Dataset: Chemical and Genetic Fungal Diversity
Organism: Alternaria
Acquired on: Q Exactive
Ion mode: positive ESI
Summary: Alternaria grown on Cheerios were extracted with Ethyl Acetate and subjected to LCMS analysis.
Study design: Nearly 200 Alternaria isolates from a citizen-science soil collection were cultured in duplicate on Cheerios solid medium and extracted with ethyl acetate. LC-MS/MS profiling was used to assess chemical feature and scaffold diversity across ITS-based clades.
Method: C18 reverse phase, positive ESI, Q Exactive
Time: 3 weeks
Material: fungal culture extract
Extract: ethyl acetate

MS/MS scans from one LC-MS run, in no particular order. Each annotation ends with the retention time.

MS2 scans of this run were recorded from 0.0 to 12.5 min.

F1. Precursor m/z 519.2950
95.049 12 C6H7O+
111.080 7 C7H11O+
133.101 73 C10H13+
209.133 25 C16H17+
221.133 8 C17H17+
251.143 22 C18H19O+
257.153 8 C17H21O2+
269.154 11 C18H21O2+
271.169 23 C18H23O2+
281.154 41 C19H21O2+
299.164 19 C19H23O3+
317.174 100 C19H25O4+
318.178 9
359.185 61 C21H27O5+ (loss of C8H16O3)
360.188 7
441.263 29 C27H37O5+ (loss of C2H6O3)
501.284 13 C29H41O7+ (loss of H2O)
519.300 9 precursor
-> Composition C29H43O8+; not identified further. Likely class: Steroids and steroid derivatives. Estimated probability 0.99. tR 5.4 min.

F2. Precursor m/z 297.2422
67.054 36 C5H7+
71.086 59 C5H11+
81.070 64 C6H9+
85.101 35 C6H13+
93.070 19 C7H9+
95.085 54 C7H11+
99.080 68 C6H11O+ (loss of C12H22O2)
107.086 21 C8H11+ (loss of C10H22O3)
109.101 25 C8H13+ (loss of C10H20O3)
113.096 46 C7H13O+ (loss of C11H20O2)
121.101 26 C9H13+ (loss of C9H20O3)
133.101 19 C10H13+ (loss of C8H20O3)
135.117 17 C10H15+ (loss of C8H18O3)
147.117 32 C11H15+ (loss of C7H18O3)
243.211 17 C18H27+ (loss of 3 H2O)
257.115 39
261.221 23 C18H29O+ (loss of 2 H2O)
279.232 100 C18H31O2+ (loss of H2O)
-> [M+H-H2O]+ of FA 18:1;O2, C18H34O4; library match, given at the level the spectrum supports. Class: fatty acid. tR 5.7 min.

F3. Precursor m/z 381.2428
93.070 78 C7H9+
95.086 36 C7H11+
121.065 57 C8H9O+
139.075 82 C8H11O2+
157.101 100 C12H13+
159.117 19 C12H15+
183.117 98 C14H15+ (loss of C11H18O3)
185.132 42 C14H17+ (loss of C11H16O3)
211.148 19 C16H19+ (loss of C9H14O3)
225.164 38 C17H21+ (loss of C8H12O3)
243.174 36 C17H23O+ (loss of C8H10O2)
249.164 43 C19H21+ (loss of C6H12O3)
264.187 27 C20H24+•
269.190 34 C19H25O+ (loss of C6H8O2)
277.159 38 C20H21O+ (loss of C5H12O2)
282.198 31 C20H26O+•
363.232 56 C25H31O2+ (loss of H2O)
381.238 36
-> Composition C25H33O3+; not identified further. Estimated probability 0.99. tR 5.9 min.

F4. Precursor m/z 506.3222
70.029 9 C3H4NO+
120.081 100 C8H10N+
121.084 4
198.222 54 C13H28N+
199.225 3
244.227 14 C14H30NO2+
263.103 20 C13H15N2O4+
281.113 3
313.248 23 C17H33N2O3+ (loss of C10H11NO3)
359.254 46 C18H35N2O5+ (loss of C9H9NO)
360.257 5
506.323 12 precursor
-> Likely formula C27H43N3O6 ([M+H]+, ion C27H44N3O6+). Likely class: Carboxylic acids and derivatives. Estimated probability 0.99. tR 5.7 min.

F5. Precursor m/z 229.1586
67.054 5 C5H7+ (loss of C11H14O)
109.101 10 C8H13+ (loss of C8H8O)
145.101 6 C11H13+ (loss of C5H8O)
157.101 5 C12H13+ (loss of C4H8O)
159.117 4 C12H15+ (loss of C4H6O)
169.101 21 C13H13+ (loss of C3H8O)
170.109 6 C13H14+•
171.117 11 C13H15+ (loss of C3H6O)
172.124 4 C13H16+•
173.096 3 C12H13O+ (loss of C4H8)
173.117 3
183.117 8 C14H15+ (loss of C2H6O)
187.112 24 C13H15O+ (loss of C3H6)
187.148 5 C14H19+ (loss of C2H2O)
196.125 13 C15H16+•
211.148 39 C16H19+ (loss of H2O)
212.151 4
229.159 100 precursor
-> Composition C16H21O+; not identified further. Estimated probability 1.00. tR 5.9 min.

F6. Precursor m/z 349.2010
81.070 6 C6H9+
95.086 6 C7H11+
109.101 12 C8H13+
123.044 6 C7H7O2+
141.091 8 C8H13O2+
149.096 7 C10H13O+
183.102 12 C10H15O3+ (loss of C10H14O2)
191.107 12 C12H15O2+ (loss of C8H14O3)
195.102 100 C11H15O3+ (loss of C9H14O2)
196.105 7
219.101 9 C13H15O3+ (loss of C7H14O2)
221.117 9 C13H17O3+ (loss of C7H12O2)
313.180 24 C20H25O3+ (loss of 2 H2O)
313.216 6
331.191 45 C20H27O4+ (loss of H2O)
331.227 9
332.194 6
349.200 23 precursor
-> Composition C20H29O5+; not identified further. Estimated probability 1.00. tR 6.0 min.

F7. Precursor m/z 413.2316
81.070 33 C6H9+
95.086 32 C7H11+
105.070 31 C8H9+
107.086 38 C8H11+
121.101 29 C9H13+
157.101 29 C12H13+
171.117 33 C13H15+
211.112 38 C15H15O+
214.108 31
227.143 43 C16H19O+ (loss of C9H14O4)
251.180 50 C19H23+ (loss of C6H10O5)
252.183 43
253.195 100 C19H25+ (loss of C6H8O5)
269.190 36 C19H25O+ (loss of C6H8O4)
271.133 68 C17H19O3+ (loss of C8H14O2)
271.206 57 C19H27O+ (loss of C6H6O4)
285.185 34 C19H25O2+ (loss of C6H8O3)
395.297 35
-> Ion formula probably C25H33O5+. Estimated probability 0.84. tR 5.4 min.

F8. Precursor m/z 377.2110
109.065 14 C7H9O+
239.143 14 C17H19O+ (loss of C8H10O2)
255.138 15 C17H19O2+ (loss of C8H10O)
259.148 31 C20H19+ (loss of C5H10O3)
261.164 18 C20H21+ (loss of C5H8O3)
279.174 90 C20H23O+ (loss of C5H6O2)
280.178 13
298.171 13 C23H22+•
303.210 14 C23H27+ (loss of C2H2O3)
313.195 33 C24H25+ (loss of CH2O2 + H2O)
315.174 14 C23H23O+ (loss of C2H6O2)
317.189 24
319.169 17 C22H23O2+ (loss of C3H6O)
331.205 100 C24H27O+ (loss of CH2O2)
332.209 15
341.189 25 C25H25O+ (loss of 2 H2O)
359.200 43 C25H27O2+ (loss of H2O)
377.210 43 precursor
-> Composition C25H29O3+; not identified further. Estimated probability 0.99. tR 5.9 min.

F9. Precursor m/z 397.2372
107.086 34 C8H11+
119.086 43 C9H11+
147.117 23 C11H15+
157.101 26 C12H13+
201.127 86 C14H17O+ (loss of C11H16O3)
207.117 22 C16H15+ (loss of C9H18O4)
223.148 31 C17H19+ (loss of C8H14O4)
245.154 20 C16H21O2+ (loss of C9H12O2)
247.148 74 C19H19+ (loss of C6H14O4)
251.143 38 C18H19O+ (loss of C7H14O3)
253.195 65 C19H25+ (loss of C6H8O4)
265.159 79 C19H21O+ (loss of C6H12O3)
275.143 93
293.154 100 C20H21O2+ (loss of C5H12O2)
333.221 55 C24H29O+ (loss of CH2O2 + H2O)
351.232 27 C24H31O2+ (loss of CH2O2)
361.216 77 C25H29O2+ (loss of 2 H2O)
379.226 61 C25H31O3+ (loss of H2O)
-> Composition C25H33O4+; not identified further. Estimated probability 0.99. tR 6.1 min.

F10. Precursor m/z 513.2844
67.054 20 C5H7+
85.065 17 C5H9O+
95.049 61 C6H7O+
97.065 24 C6H9O+
113.060 68 C6H9O2+
143.086 13 C11H11+
249.164 13 C19H21+
265.159 15 C19H21O+
267.174 100 C19H23O+
295.206 79 C21H27O+
297.221 33 C21H29O+
323.678 14
373.252 13 C27H33O+ (loss of C3H8O6)
391.263 97 C27H35O2+ (loss of C3H6O5)
409.273 28 C27H37O3+ (loss of C3H4O4)
451.284 30 C29H39O4+ (loss of CH2O3)
495.274 66 C30H39O6+ (loss of H2O)
513.282 40 precursor
-> Composition C30H41O7+; not identified further. Estimated probability 0.97. tR 5.8 min.

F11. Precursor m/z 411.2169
81.070 26 C6H9+
85.065 55 C5H9O+
93.070 27 C7H9+
95.086 29 C7H11+
113.060 33 C6H9O2+
145.101 27 C11H13+
147.117 24 C11H15+
157.101 28 C12H13+
159.117 34 C12H15+
183.117 26 C14H15+
209.133 26 C16H17+
211.112 42 C15H15O+
227.143 45 C16H19O+ (loss of C9H12O4)
229.122 33 C15H17O2+ (loss of C10H14O3)
251.180 36 C19H23+ (loss of C6H8O5)
269.190 100 C19H25O+ (loss of C6H6O4)
271.133 73 C17H19O3+ (loss of C8H12O2)
411.217 59 precursor
-> Ion formula probably C25H31O5+. Estimated probability 0.59. tR 5.5 min.

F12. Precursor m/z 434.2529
74.060 23 C3H8NO+
74.096 40 C4H12N+
81.070 27 C6H9+
102.055 26 C4H8NO2+
120.066 68 C4H10NO3+
135.044 27 C8H7O2+
159.117 17 C12H15+
197.132 19 C15H17+
213.164 26 C16H21+
251.179 25 C19H23+ (loss of C5H13NO6)
253.195 21 C19H25+ (loss of C5H11NO6)
269.190 21 C19H25O+ (loss of C5H11NO5)
271.206 100 C19H27O+ (loss of C5H9NO5)
279.175 16
297.185 15 C20H25O2+ (loss of C4H11NO4)
378.050 15
398.233 23 C24H32NO4+ (loss of 2 H2O)
416.243 44 C24H34NO5+ (loss of H2O)
-> Composition C24H36NO6+; not identified further. Estimated probability 0.98. tR 5.3 min.
